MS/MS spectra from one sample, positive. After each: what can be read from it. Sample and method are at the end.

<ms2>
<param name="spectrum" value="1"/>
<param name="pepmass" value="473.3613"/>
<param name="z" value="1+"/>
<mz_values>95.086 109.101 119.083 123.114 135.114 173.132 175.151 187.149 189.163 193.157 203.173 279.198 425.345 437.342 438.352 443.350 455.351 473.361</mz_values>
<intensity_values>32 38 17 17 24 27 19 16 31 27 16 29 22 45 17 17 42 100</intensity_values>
<ann>"C7H11+" "C8H13+" "" "" "" "C13H17+" "" "C14H19+" "C14H21+" "" "" "" "C29H45O2+ (loss of CH4O2)" "C30H45O2+ (loss of 2 H2O)" "" "C29H47O3+ (loss of CH2O)" "C30H47O3+ (loss of H2O)" "C30H49O4+ precursor"</ann>
</ms2>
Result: Composition C30H49O4+; not identified further. RT = 4.7 min

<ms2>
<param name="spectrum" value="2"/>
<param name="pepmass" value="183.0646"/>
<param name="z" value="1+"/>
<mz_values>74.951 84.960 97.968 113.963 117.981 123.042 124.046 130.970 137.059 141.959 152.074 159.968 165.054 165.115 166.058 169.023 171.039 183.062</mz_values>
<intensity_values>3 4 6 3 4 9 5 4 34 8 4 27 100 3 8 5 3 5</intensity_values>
<ann>"" "" "" "" "" "" "" "" "C8H9O2+ (loss of CH2O2)" "" "" "" "C9H9O3+ (loss of H2O)" "" "" "" "" ""</ann>
</ms2>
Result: Composition C9H11O4+; not identified further. RT = 1.1 min.
Chance of each structure for C9H10O4 [M+H]+: 3,5-Dihydroxyphenylpropionoic acid, O=C(O)CCc1cc(O)cc(O)c1 0.38; Dihydrocaffeic acid, O=C(O)CCc1ccc(O)c(O)c1 0.13; none of these 0.49

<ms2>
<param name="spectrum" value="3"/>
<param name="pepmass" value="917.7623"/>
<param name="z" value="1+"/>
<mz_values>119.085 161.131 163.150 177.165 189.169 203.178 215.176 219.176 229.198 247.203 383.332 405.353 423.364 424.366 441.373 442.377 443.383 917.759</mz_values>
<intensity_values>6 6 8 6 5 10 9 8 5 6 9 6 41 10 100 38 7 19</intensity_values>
<ann>"C9H11+" "" "" "C13H21+" "" "C15H23+" "" "C15H23O+" "" "" "C27H43O+" "C30H45+" "C30H47O+" "" "C30H49O2+" "" "" "C60H101O6+ precursor"</ann>
</ms2>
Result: Composition C60H101O6+; not identified further. RT = 6.5 min

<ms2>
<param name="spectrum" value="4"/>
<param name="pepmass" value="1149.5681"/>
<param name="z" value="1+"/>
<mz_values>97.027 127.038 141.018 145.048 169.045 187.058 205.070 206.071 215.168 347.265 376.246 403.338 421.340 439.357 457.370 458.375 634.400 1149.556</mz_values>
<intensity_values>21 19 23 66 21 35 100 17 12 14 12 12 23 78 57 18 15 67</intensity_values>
<ann>"C5H5O2+" "C6H7O3+" "C6H5O4+" "C6H9O4+" "" "" "C8H13O6+" "" "" "" "" "C30H43+" "" "C30H47O2+" "C30H49O3+" "" "" "C55H89O25+ precursor"</ann>
</ms2>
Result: Composition C55H89O25+; not identified further. RT = 3.5 min

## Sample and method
Sample origin: Homo sapiens
MS platform: impact
Preparation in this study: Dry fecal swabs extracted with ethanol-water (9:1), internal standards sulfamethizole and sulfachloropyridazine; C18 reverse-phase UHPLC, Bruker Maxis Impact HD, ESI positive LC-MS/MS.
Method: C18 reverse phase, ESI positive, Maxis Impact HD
Time: day 2
Material: feces
Extract: ethanol-water (9:1)
Clinical group: healthy
Study: Malawi Legume Study
Tags: Stool, metabolomics
